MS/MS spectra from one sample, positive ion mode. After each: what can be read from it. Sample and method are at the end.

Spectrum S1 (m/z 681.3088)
• 59.8935 → 35
• 70.0654 → 368 "C4H8N+"
• 72.0812 → 53 "C4H10N+"
• 81.0337 → 45 "C5H5O+"
• 84.0444 → 165 "C4H6NO+"
• 84.0809 → 39
• 86.0967 → 316 "C5H12N+"
• 102.0548 → 89 "C4H8NO2+"
• 110.0714 → 271 "C5H8N3+"
• 120.0808 → 53 "C8H10N+"
• 129.1023 → 85
• 130.0500 → 339 "C5H8NO3+"
• 136.0756 → 999 "C8H10NO+"
• 147.0765 → 652 "C5H11N2O3+"
• 153.1038 → 40
• 159.1251 → 39
• 202.0843 → 49
• 222.8513 → 41
• 243.1351 → 45 "C12H15N6+"
• 260.1600 → 184 "C11H22N3O4+"
• 265.1182 → 488 "C13H17N2O4+"
• 293.1129 → 393 "C14H17N2O5+"
• 422.1554 → 224 "C19H24N3O8+"
• 451.9795 → 47
ID: C30H45N6O12+; most likely C30H44N6O12 as [M+H]+. No structure assigned. (p = 0.91). RT = 1.9 min

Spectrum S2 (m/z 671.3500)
• 70.0653 → 725 "C4H8N+"
• 72.0810 → 65 "C4H10N+"
• 84.0445 → 50 "C4H6NO+"
• 84.0808 → 208 "C5H10N+"
• 86.0965 → 164 "C5H12N+"
• 91.0039 → 30
• 110.0712 → 999 "C5H8N3+"
• 111.0675 → 29
• 120.0731 → 35
• 120.0802 → 252 "C8H10N+"
• 129.1021 → 49
• 141.1022 → 173 "C7H13N2O+"
• 147.1129 → 43 "C6H15N2O2+"
• 155.0622 → 36
• 156.0768 → 963 "C6H10N3O2+"
• 156.8792 → 34
• 169.0969 → 418 "C8H13N2O2+"
• 176.1073 → 57 "C11H14NO+"
• 187.1083 → 123 "C8H15N2O3+"
• 195.0872 → 68
• 208.0719 → 35
• 217.0823 → 48
• 225.0987 → 122 "C9H13N4O3+"
• 245.0762 → 77 "C9H13N2O6+"
• 255.1456 → 75 "C11H19N4O3+"
• 268.1661 → 48 "C13H22N3O3+"
• 282.1196 → 35
• 423.2350 → 162 "C19H31N6O5+"
ID: C32H47N8O8+; most likely C32H46N8O8 as [M+H]+. No structure assigned. (p = 0.91). RT = 1.9 min.
Ranked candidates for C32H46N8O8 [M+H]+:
  CC(NC(=O)C1CCCN1C(=O)C(Cc1ccccc1)NC(=O)C(N)C(C)O)C(=O)NC(C(=O)NC(Cc1cnc[nH]1)C(=O)O)C(C)C (in silico): 11%
  CC(NC(=O)C1CCCN1C(=O)C(NC(=O)C(N)Cc1ccccc1)C(C)O)C(=O)NC(C(=O)NC(Cc1cnc[nH]1)C(=O)O)C(C)C (in silico): 4%
  not listed: 85%

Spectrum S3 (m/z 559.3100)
• 55.0546 → 44 "C4H7+"
• 70.0654 → 216 "C4H8N+"
• 72.0810 → 999 "C4H10N+"
• 84.0445 → 49 "C4H6NO+"
• 84.0808 → 53 "C5H10N+"
• 86.0964 → 706 "C5H12N+"
• 101.0708 → 36
• 129.1021 → 69
• 143.1178 → 268 "C7H15N2O+"
• 157.1335 → 128 "C8H17N2O+"
• 159.0762 → 101 "C6H11N2O3+"
• 169.1334 → 32
• 171.1127 → 283 "C8H15N2O2+"
• 185.1283 → 127 "C9H17N2O2+"
• 185.1642 → 52 "C10H21N2O+"
• 187.0711 → 222 "C7H11N2O4+"
• 197.1282 → 50 "C10H17N2O2+"
• 201.1236 → 29
• 203.1387 → 84 "C9H19N2O3+"
• 211.1800 → 55 "C12H23N2O+"
• 229.1553 → 34
• 230.1133 → 38
• 239.1753 → 46 "C13H23N2O2+"
• 255.1318 → 35
• 258.1080 → 226 "C10H16N3O5+"
• 284.1964 → 33
• 286.1392 → 484 "C12H20N3O5+"
• 300.1544 → 108 "C13H22N3O5+"
• 329.1810 → 84
• 343.1973 → 55
• 354.2039 → 33
• 357.1766 → 165 "C15H25N4O6+"
• 371.1926 → 109 "C16H27N4O6+"
• 399.2235 → 30
• 442.2666 → 56 "C20H36N5O6+"
• 470.2597 → 61 "C21H36N5O7+ (C3H7NO2 lost)"
ID: C24H43N6O9+; most likely C24H42N6O9 as [M+H]+. No structure assigned. (p = 0.90). RT = 2.0 min

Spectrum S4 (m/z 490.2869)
• 70.0654 → 74 "C4H8N+"
• 72.0810 → 123 "C4H10N+"
• 74.0602 → 54 "C3H8NO+"
• 84.0445 → 35
• 84.0807 → 43 "C5H10N+"
• 86.0964 → 999 "C5H12N+"
• 87.0996 → 31
• 102.0548 → 27
• 110.0712 → 36
• 118.0860 → 30
• 129.1022 → 46
• 130.0861 → 66 "C6H12NO2+"
• 143.1178 → 163 "C7H15N2O+"
• 157.1335 → 172 "C8H17N2O+"
• 159.0764 → 56 "C6H11N2O3+"
• 171.1127 → 75 "C8H15N2O2+"
• 173.1286 → 87 "C8H17N2O2+"
• 175.1076 → 39
• 183.1127 → 479 "C9H15N2O2+"
• 185.0920 → 105 "C8H13N2O3+"
• 185.1283 → 111 "C9H17N2O2+"
• 187.1441 → 33
• 201.1231 → 146 "C9H17N2O3+"
• 203.1024 → 50 "C8H15N2O4+"
• 209.1284 → 60 "C11H17N2O2+"
• 215.1391 → 32
• 219.1339 → 84 "C9H19N2O4+"
• 229.1180 → 29
• 242.1135 → 126 "C10H16N3O4+"
• 254.1496 → 413 "C12H20N3O3+"
• 260.1239 → 64 "C10H18N3O5+"
• 272.1601 → 250 "C12H22N3O4+"
• 345.2130 → 64 "C15H29N4O5+"
• 357.2497 → 82 "C17H33N4O4+"
• 373.2088 → 28
• 385.2440 → 42 "C18H33N4O5+"
ID: C21H40N5O8+; most likely C21H39N5O8 as [M+H]+. No structure assigned. (p = 0.98). RT = 2.1 min

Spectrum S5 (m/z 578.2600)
• 60.0448 → 195 "C2H6NO+"
• 70.0290 → 99 "C3H4NO+"
• 70.0654 → 264 "C4H8N+"
• 72.0811 → 186 "C4H10N+"
• 86.0964 → 999 "C5H12N+"
• 87.0553 → 428 "C3H7N2O+"
• 115.0503 → 180 "C4H7N2O2+"
• 117.0656 → 260 "C4H9N2O2+"
• 127.0501 → 180 "C5H7N2O2+"
• 129.1021 → 128
• 144.0769 → 104 "C5H10N3O2+"
• 145.0606 → 886 "C5H9N2O3+"
• 155.1176 → 95 "C8H15N2O+"
• 157.0604 → 273 "C6H9N2O3+"
• 172.0713 → 333 "C6H10N3O3+"
• 183.1123 → 198 "C9H15N2O2+"
• 184.0713 → 176 "C7H10N3O3+"
• 185.1286 → 110 "C9H17N2O2+"
• 197.0551 → 118 "C8H9N2O4+"
• 200.1389 → 242 "C9H18N3O2+"
• 202.0820 → 495 "C7H12N3O4+"
• 207.1132 → 97 "C11H15N2O2+"
• 213.1233 → 154 "C10H17N2O3+"
• 228.1337 → 114 "C10H18N3O3+"
• 229.0931 → 227 "C8H13N4O4+"
• 240.1346 → 166 "C11H18N3O3+"
• 271.1028 → 358
• 288.1298 → 111
• 298.1137 → 135
• 299.0981 → 150 "C11H15N4O6+"
• 316.1255 → 704 "C11H18N5O6+"
• 384.1868 → 298
• 394.1740 → 109 "C14H28N5O6S+"
• 401.2126 → 271
• 412.1816 → 299
• 429.2088 → 378 "C17H29N6O7+"
ID: C22H40N7O9S+; most likely C22H39N7O9S as [M+H]+. No structure assigned. Likely class: Polypeptides. (p = 0.97). RT = 1.8 min

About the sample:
Source: Mus musculus
Mass spectrometer: Q Exactive
Study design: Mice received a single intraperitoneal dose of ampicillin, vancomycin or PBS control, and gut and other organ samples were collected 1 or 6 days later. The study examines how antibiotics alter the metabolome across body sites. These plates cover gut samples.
Material: ileum
Extract: methanol-water (1:1)
Method: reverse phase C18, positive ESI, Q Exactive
Project: ABX 3D Mouse Plates 1-16
